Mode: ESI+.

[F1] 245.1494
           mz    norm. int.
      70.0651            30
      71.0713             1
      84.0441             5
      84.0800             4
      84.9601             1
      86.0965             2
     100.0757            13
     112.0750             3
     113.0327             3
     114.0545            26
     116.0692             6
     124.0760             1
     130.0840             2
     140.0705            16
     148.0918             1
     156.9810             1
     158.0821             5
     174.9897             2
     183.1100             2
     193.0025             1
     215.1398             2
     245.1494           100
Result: Ion C11H21N2O4+, likely [M]+ of C11H21N2O4; structure open. Likely class: Carboxylic acids and derivatives. Confidence 0.91. Eluted at 0.4 min.
Peaks: 70.0651: C4H8N+; 84.0441: C4H6NO+; 84.0800: C5H10N+; 86.0965: C5H12N+; 100.0757: C5H10NO+; 112.0750: C6H10NO+; 114.0545: C5H8NO2+; 124.0760: C7H10NO+; 140.0705: C7H10NO2+; 245.1494: C11H21N2O4+ (precursor)
Candidates for C11H21N2O4 [M]+, with the chance of each: C[N+](C)(C)C(CO)C(=O)N1CCCC1C(=O)O (in silico) 0.18; other 0.82

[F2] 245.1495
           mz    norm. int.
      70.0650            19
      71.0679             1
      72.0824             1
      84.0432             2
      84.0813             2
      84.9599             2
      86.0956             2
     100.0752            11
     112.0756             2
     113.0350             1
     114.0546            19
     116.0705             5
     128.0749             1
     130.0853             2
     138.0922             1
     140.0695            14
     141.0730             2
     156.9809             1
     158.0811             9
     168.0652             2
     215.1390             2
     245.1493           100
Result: Ion C11H21N2O4+, likely [M]+ of C11H21N2O4; structure open. Likely class: Carboxylic acids and derivatives. Confidence 0.91. Eluted at 0.4 min.
Peaks: 70.0650: C4H8N+; 84.0813: C5H10N+; 86.0956: C5H12N+; 100.0752: C5H10NO+; 112.0756: C6H10NO+; 113.0350: C4H5N2O2+; 114.0546: C5H8NO2+; 116.0705: C5H10NO2+; 130.0853: C6H12NO2+; 140.0695: C7H10NO2+; 158.0811: C7H12NO3+; 168.0652: C8H10NO3+; 215.1390: C10H19N2O3+; 245.1493: C11H21N2O4+ (precursor)
Candidates for C11H21N2O4 [M]+, with the chance of each: C[N+](C)(C)C(CO)C(=O)N1CCCC1C(=O)O (in silico) 0.18; other 0.82

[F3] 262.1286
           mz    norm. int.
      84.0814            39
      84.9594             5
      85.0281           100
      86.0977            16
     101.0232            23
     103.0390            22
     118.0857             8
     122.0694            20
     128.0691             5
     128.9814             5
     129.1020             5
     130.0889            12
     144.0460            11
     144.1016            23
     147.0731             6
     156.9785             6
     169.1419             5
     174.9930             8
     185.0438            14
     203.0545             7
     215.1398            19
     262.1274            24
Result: acylcarnitine; CAR 4:1;O2; C11H19NO6; [M+H]+. Eluted at 0.5 min.
Peaks: 84.0814: C5H10N+; 85.0281: C4H5O2+; 101.0232: C4H5O3+; 103.0390: C4H7O3+; 118.0857: C5H12NO2+; 128.9814: C4HO5+; 144.1016: C7H14NO2+; 185.0438: C8H9O5+; 203.0545: C8H11O6+; 262.1274: C11H20NO6+ (precursor)

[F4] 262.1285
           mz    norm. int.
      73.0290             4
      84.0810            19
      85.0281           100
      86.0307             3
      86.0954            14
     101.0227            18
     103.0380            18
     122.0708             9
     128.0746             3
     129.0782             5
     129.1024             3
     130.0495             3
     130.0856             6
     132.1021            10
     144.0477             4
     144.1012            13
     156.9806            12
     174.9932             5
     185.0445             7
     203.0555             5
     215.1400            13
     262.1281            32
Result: acylcarnitine; CAR 4:1;O2; C11H19NO6; [M+H]+. Eluted at 0.5 min.
Peaks: 84.0810: C5H10N+; 85.0281: C4H5O2+; 86.0954: C5H12N+; 101.0227: C4H5O3+; 103.0380: C4H7O3+; 130.0856: C6H12NO2+; 132.1021: C6H14NO2+; 144.1012: C7H14NO2+; 185.0445: C8H9O5+; 203.0555: C8H11O6+; 262.1281: C11H20NO6+ (precursor)

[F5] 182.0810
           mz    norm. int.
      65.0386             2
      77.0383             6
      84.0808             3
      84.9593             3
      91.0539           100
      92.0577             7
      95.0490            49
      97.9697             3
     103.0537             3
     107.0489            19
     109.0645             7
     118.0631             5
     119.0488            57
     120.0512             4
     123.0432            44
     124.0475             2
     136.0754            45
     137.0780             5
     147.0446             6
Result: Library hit: Tyrosine; C9H11NO3; [M+H]+; NC(Cc1ccc(O)cc1)C(=O)O. (Organic acids and derivatives > Carboxylic acids and derivatives). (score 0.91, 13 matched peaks). Eluted at 0.5 min.
Peaks: 65.0386: C5H5+; 77.0383: C6H5+ phenyl; 91.0539: C7H7+ benzyl/tropylium; 95.0490: C6H7O+; 103.0537: C8H7+; 107.0489: C7H7O+ hydroxybenzyl; 109.0645: C7H9O+; 119.0488: C8H7O+; 123.0432: C7H7O2+; 136.0754: C8H10NO+ tyrosine immonium; 147.0446: C9H7O2+

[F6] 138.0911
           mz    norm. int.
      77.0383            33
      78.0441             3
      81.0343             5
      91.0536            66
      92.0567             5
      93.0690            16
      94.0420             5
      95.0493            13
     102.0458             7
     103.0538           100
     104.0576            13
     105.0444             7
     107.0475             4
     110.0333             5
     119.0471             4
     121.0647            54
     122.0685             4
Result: Tyramine, C8H11NO, [M+H]+, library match (level 2). SMILES NCCc1ccc(O)cc1. Class: Benzenoids > Benzene and substituted derivatives. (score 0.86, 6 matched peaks). Eluted at 0.5 min.
Peaks: 77.0383: C6H5+ phenyl; 91.0536: C7H7+ benzyl/tropylium; 93.0690: C7H9+; 95.0493: C6H7O+; 103.0538: C8H7+; 121.0647: C8H9O+

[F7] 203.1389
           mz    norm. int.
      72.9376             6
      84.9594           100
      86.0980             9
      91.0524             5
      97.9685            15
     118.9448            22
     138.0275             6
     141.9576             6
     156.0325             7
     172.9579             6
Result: No confident match or formula. Eluted at 1.5 min.

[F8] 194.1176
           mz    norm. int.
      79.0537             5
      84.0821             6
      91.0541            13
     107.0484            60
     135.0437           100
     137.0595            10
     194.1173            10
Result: The ion is C11H16NO2+. Confidence 1.00. Eluted at 2.7 min.
Peaks: 79.0537: C6H7+; 91.0541: C7H7+; 107.0484: C7H7O+; 135.0437: C8H7O2+; 137.0595: C8H9O2+; 194.1173: C11H16NO2+ (precursor)
Candidates, with the chance of each: (4-carboxyphenyl)methyl-trimethylazanium, C[N+](C)(C)Cc1ccc(C(=O)O)cc1 as [M]+ 0.14; 2-phenyl-2-(trimethylazaniumyl)acetate, C[N+](C)(C)C(C(=O)[O-])c1ccccc1 as [M+H]+ 0.03; C[N+](C)(C)CC(=O)c1ccc(O)cc1 as [M]+ (in silico) 0.03; other 0.80

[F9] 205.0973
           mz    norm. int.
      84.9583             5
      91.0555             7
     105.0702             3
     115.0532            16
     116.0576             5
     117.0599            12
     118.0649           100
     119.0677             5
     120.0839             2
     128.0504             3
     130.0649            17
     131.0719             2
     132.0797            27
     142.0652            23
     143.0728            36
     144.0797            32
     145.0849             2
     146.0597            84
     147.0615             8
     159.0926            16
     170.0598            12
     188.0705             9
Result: Level 2: Tryptophan | C11H12N2O2 | [M+H]+ | NC(Cc1c[nH]c2ccccc12)C(=O)O. Belongs to Organoheterocyclic compounds / Indoles and derivatives. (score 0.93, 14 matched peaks). Eluted at 2.8 min.
Peaks: 115.0532: C9H7+; 118.0649: C8H8N+; 130.0649: C9H8N+ indolylmethyl (quinolinium); 132.0797: C9H10N+; 142.0652: C10H8N+; 143.0728: C10H9N+•; 144.0797: C10H10N+; 146.0597: C9H8NO+; 170.0598: C11H8NO+; 188.0705: C11H10NO2+

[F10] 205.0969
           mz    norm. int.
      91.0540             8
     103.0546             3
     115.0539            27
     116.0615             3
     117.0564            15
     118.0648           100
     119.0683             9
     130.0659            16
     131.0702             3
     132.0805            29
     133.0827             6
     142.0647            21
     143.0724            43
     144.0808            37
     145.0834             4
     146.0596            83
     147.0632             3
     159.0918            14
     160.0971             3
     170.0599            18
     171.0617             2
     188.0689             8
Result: Neutral formula C11H12N2O2 ([M+H]+); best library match Tryptophan, SMILES NC(Cc1c[nH]c2ccccc12)C(=O)O. Belongs to Organoheterocyclic compounds / Indoles and derivatives. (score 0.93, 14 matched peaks). Eluted at 2.8 min.
Peaks: 91.0540: C7H7+; 115.0539: C9H7+; 117.0564: C8H7N+•; 118.0648: C8H8N+; 130.0659: C9H8N+ indolylmethyl (quinolinium); 132.0805: C9H10N+; 142.0647: C10H8N+; 143.0724: C10H9N+•; 144.0808: C10H10N+; 146.0596: C9H8NO+; 159.0918: C10H11N2+ tryptophan immonium; 170.0599: C11H8NO+

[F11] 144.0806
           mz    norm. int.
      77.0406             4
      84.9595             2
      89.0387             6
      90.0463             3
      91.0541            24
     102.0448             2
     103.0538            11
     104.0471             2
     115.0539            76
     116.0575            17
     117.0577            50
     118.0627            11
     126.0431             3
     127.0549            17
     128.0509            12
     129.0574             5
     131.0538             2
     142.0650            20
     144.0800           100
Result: The ion is C10H10N+. Likely class: Indoles and derivatives. Confidence 1.00. Eluted at 3.0 min.
Peaks: 89.0387: C7H5+; 91.0541: C7H7+; 103.0538: C8H7+; 115.0539: C9H7+; 117.0577: C8H7N+•; 127.0549: C10H7+; 144.0800: C10H10N+ (precursor)

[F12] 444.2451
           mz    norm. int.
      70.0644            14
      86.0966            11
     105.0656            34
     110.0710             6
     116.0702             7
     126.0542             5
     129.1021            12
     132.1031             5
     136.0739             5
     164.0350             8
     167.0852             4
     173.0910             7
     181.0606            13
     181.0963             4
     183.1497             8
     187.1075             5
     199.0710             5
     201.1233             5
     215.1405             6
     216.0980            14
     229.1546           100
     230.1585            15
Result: Ion C19H34N5O7+, likely [M+H]+ of C19H33N5O7; structure open. Confidence 0.93. Eluted at 3.1 min.
Peaks: 70.0644: C4H8N+; 86.0966: C5H12N+; 105.0656: C3H9N2O2+; 110.0710: C5H8N3+; 116.0702: C5H10NO2+; 126.0542: C6H8NO2+; 129.1021: C6H13N2O+; 167.0852: C13H11+; 173.0910: C7H13N2O3+; 181.0606: C8H9N2O3+; 181.0963: C9H13N2O2+; 183.1497: C10H19N2O+; 187.1075: C8H15N2O3+; 199.0710: C8H11N2O4+; 201.1233: C9H17N2O3+; 216.0980: C8H14N3O4+; 229.1546: C11H21N2O3+

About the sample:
Source: Acinonyx jubatus
Mass spectrometer: maXis
Run details: health: healthy; material: feces; method: C18 positive ESI maXis; treatment: original diet (Special Beef)
Data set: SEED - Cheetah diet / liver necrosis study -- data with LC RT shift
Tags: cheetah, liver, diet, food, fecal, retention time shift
